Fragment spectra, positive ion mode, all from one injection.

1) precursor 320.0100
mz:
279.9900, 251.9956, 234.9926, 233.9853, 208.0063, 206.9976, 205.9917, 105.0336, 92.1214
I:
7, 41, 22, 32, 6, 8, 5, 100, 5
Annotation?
No confident match or formula. Elutes at 504 s.

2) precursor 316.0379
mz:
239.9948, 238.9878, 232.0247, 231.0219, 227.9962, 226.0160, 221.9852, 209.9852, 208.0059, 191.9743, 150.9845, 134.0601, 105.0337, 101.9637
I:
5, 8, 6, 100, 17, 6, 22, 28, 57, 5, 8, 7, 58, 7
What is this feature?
Unknown. Elutes at 480 s.

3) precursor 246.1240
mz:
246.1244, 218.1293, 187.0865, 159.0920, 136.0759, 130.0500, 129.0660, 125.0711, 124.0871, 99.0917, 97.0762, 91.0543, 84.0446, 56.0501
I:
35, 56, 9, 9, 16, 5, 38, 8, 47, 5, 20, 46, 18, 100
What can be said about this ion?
Ion formula C13H16N3O2+; adduct and structure open. Estimated probability 0.99. Elutes at 373 s.
Possible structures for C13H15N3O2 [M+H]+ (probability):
Cc1c(N(C)C=O)c(=O)n(-c2ccccc2)n1C: 0.26
none of these: 0.74

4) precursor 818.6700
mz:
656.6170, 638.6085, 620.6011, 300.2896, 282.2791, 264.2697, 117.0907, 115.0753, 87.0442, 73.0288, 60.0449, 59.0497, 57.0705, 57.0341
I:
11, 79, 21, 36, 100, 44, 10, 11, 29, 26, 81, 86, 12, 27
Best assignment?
Likely formula C46H91NO10 ([M+H]+, ion C46H92NO10+). Estimated probability 0.95. Elutes at 413 s.

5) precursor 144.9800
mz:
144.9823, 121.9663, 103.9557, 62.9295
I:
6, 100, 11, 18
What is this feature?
No annotation. Elutes at 447 s.

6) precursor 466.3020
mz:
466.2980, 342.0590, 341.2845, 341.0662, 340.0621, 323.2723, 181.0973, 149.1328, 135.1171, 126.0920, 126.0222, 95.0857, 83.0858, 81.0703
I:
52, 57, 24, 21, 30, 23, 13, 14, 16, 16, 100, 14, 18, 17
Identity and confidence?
Taurolithocholic acid, CC(CCC(=O)NCCS(=O)(=O)O)C1CCC2C3CCC4CC(O)CCC4(C)C3CCC12C or a close isomer (C26H45NO5S, [M+H-H2O]+). Likely class: Steroids and steroid derivatives. Estimated probability 0.93. Elutes at 297 s.
Possible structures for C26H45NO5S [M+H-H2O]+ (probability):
Taurolithocholic acid, CC(CCC(=O)NCCS(=O)(=O)O)C1CCC2C3CCC4CC(O)CCC4(C)C3CCC12C: 0.46
CC(CCC(=O)NCCS(=O)(=O)O)C1CCC2C3CCC4CC(O)CCC4(C)C3CC(C)C12: 0.03
none of these: 0.51

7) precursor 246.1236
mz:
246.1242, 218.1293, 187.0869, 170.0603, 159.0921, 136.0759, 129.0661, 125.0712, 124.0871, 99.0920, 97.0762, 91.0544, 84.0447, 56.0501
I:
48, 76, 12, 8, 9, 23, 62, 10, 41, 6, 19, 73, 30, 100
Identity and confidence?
Ion formula C13H16N3O2+; adduct and structure open. Estimated probability 0.99. Elutes at 339 s.
Possible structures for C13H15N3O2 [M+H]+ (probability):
Cc1c(N(C)C=O)c(=O)n(-c2ccccc2)n1C: 0.26
none of these: 0.74

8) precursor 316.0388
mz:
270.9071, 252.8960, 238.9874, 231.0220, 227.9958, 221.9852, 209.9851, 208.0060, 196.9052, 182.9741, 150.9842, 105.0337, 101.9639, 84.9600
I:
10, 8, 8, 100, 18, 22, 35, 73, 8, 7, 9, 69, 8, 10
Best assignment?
Not annotated. Elutes at 470 s.

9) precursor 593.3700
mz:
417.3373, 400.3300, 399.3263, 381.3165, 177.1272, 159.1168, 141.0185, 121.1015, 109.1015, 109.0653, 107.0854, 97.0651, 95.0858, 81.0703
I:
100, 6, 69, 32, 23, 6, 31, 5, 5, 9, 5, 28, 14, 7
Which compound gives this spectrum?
Likely formula C33H52O9 ([M+H]+, ion C33H53O9+). Likely class: Steroids and steroid derivatives. Estimated probability 0.96. Elutes at 283 s.

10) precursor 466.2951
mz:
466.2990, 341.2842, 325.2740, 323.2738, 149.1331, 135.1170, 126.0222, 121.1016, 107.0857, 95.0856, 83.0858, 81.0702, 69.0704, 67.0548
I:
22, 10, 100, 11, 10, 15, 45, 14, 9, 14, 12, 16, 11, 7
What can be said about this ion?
lysophosphatidylethanolamine; LPE 17:1; C22H44NO7P; [M+H]+. Elutes at 307 s.

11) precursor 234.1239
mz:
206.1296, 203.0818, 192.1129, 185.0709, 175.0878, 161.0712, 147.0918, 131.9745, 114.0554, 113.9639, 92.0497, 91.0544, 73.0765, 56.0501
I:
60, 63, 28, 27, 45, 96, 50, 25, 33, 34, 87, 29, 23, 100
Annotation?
Ion formula probably C12H16N3O2+. Estimated probability 0.78. Elutes at 526 s.

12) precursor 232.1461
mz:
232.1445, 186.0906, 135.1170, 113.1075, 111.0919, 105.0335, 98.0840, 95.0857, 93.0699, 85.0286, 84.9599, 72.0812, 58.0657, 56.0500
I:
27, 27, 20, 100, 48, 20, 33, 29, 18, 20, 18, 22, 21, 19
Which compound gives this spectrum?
Aminopyrine, Cc1c(N(C)C)c(=O)n(-c2ccccc2)n1C; C13H17N3O, [M+H]+. No standard was run. Estimated probability 0.93. Elutes at 497 s.
Possible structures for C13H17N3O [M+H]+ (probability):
Aminopyrine, Cc1c(N(C)C)c(=O)n(-c2ccccc2)n1C: 0.93
none of these: 0.07

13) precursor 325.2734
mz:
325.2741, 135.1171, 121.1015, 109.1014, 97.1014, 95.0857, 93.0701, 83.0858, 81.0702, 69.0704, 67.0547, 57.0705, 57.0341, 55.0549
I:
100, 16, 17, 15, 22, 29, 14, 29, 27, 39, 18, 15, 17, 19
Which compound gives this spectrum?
Likely formula C20H38O4 ([M+H-H2O]+, ion C20H37O3+). Likely class: Glycerolipids. Estimated probability 0.91. Elutes at 302 s.

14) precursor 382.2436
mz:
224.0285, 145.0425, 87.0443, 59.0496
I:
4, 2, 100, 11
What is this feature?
Likely formula C17H32O8 ([M+NH4]+, ion C17H36NO8+). Estimated probability 0.97. Elutes at 425 s.

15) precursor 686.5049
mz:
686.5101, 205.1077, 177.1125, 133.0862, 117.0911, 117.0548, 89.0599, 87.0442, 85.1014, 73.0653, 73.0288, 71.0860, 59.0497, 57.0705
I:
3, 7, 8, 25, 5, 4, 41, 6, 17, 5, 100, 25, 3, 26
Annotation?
Likely formula C34H68O12 ([M+NH4]+, ion C34H72NO12+). Likely class: Carboxylic acids and derivatives. Estimated probability 0.99. Elutes at 337 s.
Possible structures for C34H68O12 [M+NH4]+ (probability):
CCCCCCCCCCCCCOCCOCCOCCOCCOCCOCCOCCOCCOCCOCCC(=O)O: 0.17
CCCCCCCCCCCCCOCCOCCOCCOCCOCCOCCOCCOCCOCCOCCOC=O (in silico): 0.12
none of these: 0.71

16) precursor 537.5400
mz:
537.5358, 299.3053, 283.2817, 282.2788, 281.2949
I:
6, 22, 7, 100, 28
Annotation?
Not annotated. Elutes at 370 s.

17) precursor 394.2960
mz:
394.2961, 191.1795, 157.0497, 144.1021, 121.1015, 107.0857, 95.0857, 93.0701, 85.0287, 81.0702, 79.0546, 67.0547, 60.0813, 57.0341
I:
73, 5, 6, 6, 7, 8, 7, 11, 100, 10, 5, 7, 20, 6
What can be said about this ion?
Ion formula C23H40NO4+; adduct and structure open. Likely class: Fatty Acyls. Estimated probability 1.00. Elutes at 295 s.

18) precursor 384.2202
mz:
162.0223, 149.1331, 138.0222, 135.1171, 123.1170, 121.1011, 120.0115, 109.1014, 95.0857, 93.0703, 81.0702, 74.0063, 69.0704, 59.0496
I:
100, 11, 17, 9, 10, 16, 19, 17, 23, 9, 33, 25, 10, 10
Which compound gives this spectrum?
Likely formula C20H33NO4S ([M+H]+, ion C20H34NO4S+). Estimated probability 0.96. Elutes at 286 s.

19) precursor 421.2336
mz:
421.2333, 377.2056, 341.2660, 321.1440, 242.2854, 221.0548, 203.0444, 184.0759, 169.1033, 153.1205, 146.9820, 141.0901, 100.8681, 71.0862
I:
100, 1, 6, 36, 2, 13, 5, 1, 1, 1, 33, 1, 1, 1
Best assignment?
Likely formula C18H39O7P ([M+Na]+, ion C18H39NaO7P+). Likely class: Organic phosphoric acids and derivatives. Estimated probability 0.99. Elutes at 317 s.
Possible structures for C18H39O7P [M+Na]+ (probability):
Tri(butoxyethyl)phosphate, CCCCOCCOP(=O)(OCCOCCCC)OCCOCCCC: 0.17
none of these: 0.83

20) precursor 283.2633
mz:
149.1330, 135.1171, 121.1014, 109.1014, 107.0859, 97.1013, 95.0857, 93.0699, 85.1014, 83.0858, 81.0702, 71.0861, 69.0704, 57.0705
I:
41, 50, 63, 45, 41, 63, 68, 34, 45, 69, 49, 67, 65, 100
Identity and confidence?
Ion formula C18H35O2+; adduct and structure open. Likely class: Fatty Acyls. Estimated probability 1.00. Elutes at 537 s.

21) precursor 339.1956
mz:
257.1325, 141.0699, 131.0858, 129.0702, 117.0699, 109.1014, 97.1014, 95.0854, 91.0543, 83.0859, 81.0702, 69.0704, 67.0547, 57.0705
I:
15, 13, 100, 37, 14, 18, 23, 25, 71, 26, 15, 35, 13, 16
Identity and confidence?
Ion formula probably C22H27O3+. Estimated probability 0.81. Elutes at 311 s.

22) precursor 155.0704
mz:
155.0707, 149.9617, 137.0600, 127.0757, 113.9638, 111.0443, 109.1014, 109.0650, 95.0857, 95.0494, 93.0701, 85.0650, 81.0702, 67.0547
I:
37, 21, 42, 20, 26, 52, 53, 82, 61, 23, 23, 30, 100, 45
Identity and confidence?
Ion formula C8H11O3+; adduct and structure open. Estimated probability 0.98. Elutes at 512 s.

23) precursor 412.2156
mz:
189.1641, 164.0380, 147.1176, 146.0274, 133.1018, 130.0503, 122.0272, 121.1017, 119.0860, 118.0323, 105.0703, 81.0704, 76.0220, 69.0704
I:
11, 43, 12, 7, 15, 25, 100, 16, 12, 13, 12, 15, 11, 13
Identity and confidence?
Likely formula C21H33NO5S ([M+H]+, ion C21H34NO5S+). Likely class: Carboxylic acids and derivatives. Estimated probability 0.92. Elutes at 296 s.
Possible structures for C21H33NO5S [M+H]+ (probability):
CCCCCCCC=CC=CC=CC(CC(=O)O)SCC(NC(C)=O)C(=O)O (in silico): 0.14
CCCCCC=CC=CC=CC(CCCC(=O)O)SCC(NC(C)=O)C(=O)O (in silico): 0.03
none of these: 0.83

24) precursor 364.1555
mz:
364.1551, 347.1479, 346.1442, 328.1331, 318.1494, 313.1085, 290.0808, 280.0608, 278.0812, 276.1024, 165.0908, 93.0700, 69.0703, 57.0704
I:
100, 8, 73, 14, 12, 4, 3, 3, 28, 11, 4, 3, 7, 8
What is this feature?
Ion formula C22H22NO4+; adduct and structure open. Estimated probability 0.93. Elutes at 299 s.

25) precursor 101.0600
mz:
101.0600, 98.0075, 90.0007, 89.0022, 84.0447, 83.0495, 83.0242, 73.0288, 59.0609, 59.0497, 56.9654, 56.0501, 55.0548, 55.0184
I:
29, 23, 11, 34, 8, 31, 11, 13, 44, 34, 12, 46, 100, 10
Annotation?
Likely formula C5H8O2 ([M+H]+, ion C5H9O2+). Estimated probability 0.94. Elutes at 538 s.
Possible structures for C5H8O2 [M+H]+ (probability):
5-valerolactone, O=C1CCCCO1: 0.25
pent-2-enoic acid, CCC=CC(=O)O: 0.11
4-ethyloxetan-2-one, CCC1CC(=O)O1: 0.03
Cyclobutanecarboxylic acid, O=C(O)C1CCC1: 0.03
none of these: 0.58

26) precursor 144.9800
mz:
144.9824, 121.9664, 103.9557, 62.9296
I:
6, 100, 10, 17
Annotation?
No annotation. Elutes at 403 s.

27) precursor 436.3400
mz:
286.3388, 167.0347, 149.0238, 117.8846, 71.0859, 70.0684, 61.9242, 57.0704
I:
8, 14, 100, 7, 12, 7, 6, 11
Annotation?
Likely formula C26H42O4 ([M+NH4]+, ion C26H46NO4+). Likely class: Benzene and substituted derivatives. Estimated probability 0.97. Elutes at 510 s.

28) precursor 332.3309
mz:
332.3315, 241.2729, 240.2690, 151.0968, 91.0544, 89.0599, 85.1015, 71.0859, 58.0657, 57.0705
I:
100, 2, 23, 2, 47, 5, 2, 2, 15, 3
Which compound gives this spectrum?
Benzyl-dimethyl-tetradecylammonium, CCCCCCCCCCCCCC[N+](C)(C)Cc1ccccc1 or a close isomer (C23H42N, [M]+). Likely class: Benzene and substituted derivatives. Estimated probability 0.96. Elutes at 338 s.
Possible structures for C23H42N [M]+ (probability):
Benzyl-dimethyl-tetradecylammonium, CCCCCCCCCCCCCC[N+](C)(C)Cc1ccccc1: 0.96
none of these: 0.04

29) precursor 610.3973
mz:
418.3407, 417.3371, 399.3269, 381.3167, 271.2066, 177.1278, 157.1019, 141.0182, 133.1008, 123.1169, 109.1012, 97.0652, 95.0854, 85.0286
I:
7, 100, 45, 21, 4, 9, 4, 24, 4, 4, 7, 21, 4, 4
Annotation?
Likely formula C33H52O9 ([M+NH4]+, ion C33H56NO9+). Likely class: Steroids and steroid derivatives. Estimated probability 0.96. Elutes at 282 s.

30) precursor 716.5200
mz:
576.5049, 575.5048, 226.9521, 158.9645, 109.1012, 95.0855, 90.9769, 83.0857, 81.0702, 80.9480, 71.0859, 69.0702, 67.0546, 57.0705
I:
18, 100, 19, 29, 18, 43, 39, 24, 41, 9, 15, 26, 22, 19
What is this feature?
Ion formula C39H75NO8P+; adduct and structure open. Likely class: Glycerophospholipids. Estimated probability 1.00. Elutes at 462 s.

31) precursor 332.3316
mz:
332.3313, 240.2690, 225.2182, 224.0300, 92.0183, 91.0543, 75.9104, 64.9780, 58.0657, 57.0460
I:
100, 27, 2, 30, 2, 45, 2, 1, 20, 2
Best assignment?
Benzyl-dimethyl-tetradecylammonium, CCCCCCCCCCCCCC[N+](C)(C)Cc1ccccc1 or a close isomer (C23H42N, [M]+). Likely class: Benzene and substituted derivatives. Estimated probability 0.93. Elutes at 366 s.
Possible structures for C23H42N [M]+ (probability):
Benzyl-dimethyl-tetradecylammonium, CCCCCCCCCCCCCC[N+](C)(C)Cc1ccccc1: 0.93
none of these: 0.07

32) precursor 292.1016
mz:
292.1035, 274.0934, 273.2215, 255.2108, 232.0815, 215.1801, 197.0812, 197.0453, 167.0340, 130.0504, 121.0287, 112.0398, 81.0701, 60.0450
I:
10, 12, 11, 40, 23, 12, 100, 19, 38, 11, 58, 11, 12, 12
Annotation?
Ion formula C11H18NO8+; adduct and structure open. Estimated probability 0.99. Elutes at 524 s.

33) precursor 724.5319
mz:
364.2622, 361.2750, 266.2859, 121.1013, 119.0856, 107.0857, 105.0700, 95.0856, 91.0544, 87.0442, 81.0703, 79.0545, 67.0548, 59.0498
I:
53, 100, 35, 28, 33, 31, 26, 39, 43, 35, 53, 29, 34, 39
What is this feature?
[M+H]+ of PE O-36:5, C41H74NO7P. Estimated probability 0.97. Elutes at 338 s.

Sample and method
Source: Homo sapiens
Acquired on: Q Exactive
Run details: method: C18 positive ESI, Q Exactive; clinical group: healthy; extract: methanol; material: urine
Study: Amerindians UrbanizationGradient
Repository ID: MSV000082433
